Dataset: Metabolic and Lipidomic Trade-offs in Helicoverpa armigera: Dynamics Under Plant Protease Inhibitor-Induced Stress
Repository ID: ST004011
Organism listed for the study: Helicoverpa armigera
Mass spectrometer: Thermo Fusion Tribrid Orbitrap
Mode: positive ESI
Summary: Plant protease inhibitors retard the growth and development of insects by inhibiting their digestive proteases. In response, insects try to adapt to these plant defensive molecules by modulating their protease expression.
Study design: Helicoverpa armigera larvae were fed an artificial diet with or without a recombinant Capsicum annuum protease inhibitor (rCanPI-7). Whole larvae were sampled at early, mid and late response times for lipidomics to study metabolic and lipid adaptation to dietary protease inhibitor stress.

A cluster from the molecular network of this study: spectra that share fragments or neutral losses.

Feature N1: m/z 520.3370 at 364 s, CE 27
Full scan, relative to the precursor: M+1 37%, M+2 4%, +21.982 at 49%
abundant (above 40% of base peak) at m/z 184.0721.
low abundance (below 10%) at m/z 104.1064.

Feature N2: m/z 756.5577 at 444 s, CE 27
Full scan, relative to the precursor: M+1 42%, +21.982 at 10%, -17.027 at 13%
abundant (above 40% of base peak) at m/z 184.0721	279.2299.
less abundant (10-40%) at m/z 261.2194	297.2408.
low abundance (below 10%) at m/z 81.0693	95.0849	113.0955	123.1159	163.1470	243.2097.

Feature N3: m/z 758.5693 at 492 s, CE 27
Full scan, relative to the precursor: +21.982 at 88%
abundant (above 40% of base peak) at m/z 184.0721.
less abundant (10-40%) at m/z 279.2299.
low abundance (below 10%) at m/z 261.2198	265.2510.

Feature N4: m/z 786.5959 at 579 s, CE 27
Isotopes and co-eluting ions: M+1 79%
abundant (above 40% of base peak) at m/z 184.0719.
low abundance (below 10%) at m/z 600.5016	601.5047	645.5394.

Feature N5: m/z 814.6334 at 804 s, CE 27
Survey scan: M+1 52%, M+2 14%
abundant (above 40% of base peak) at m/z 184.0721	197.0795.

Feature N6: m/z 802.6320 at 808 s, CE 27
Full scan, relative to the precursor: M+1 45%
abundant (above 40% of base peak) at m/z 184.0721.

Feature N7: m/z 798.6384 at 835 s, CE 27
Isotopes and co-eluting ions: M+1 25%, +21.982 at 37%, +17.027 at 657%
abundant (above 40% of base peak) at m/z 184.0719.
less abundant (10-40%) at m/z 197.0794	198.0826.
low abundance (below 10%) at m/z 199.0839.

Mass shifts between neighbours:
N6 vs N4: delta m/z 16.0361, +CH4
N5 vs N6: delta m/z 12.0014, +C
N6 vs N1: delta m/z 282.2950, +C19H38O
N6 vs N3: delta m/z 44.0627, +C3H8
N5 vs N7: delta m/z 15.9950, +O
N3 vs N2: delta m/z 2.0117, +H2

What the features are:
N6: [M+H]+ of PC 37:1, C45H88NO8P (rule-based lipid annotation).
N4: Lipid: PC 36:2 (C44H84NO8P, [M+H]+). Sum composition; the individual chains are not resolved.
N5: Level 3: PC 38:2 | C46H88NO8P | [M+H]+. Only the total of carbons and double bonds is known.
N1: lysophosphatidylcholine; LPC 18:2; C26H50NO7P; [M+H]+. Double-bond position and branching are not determined.
N3: Lipid: PC 34:2 (C42H80NO8P, [M+H]+).
N7: [M+H]+ of PC O-38:3, C46H88NO7P (rule-based lipid annotation).
N2: Fragments are those of a phosphatidylcholine. Mass fits PC 34:3, C42H78NO8P, as [M+H]+.
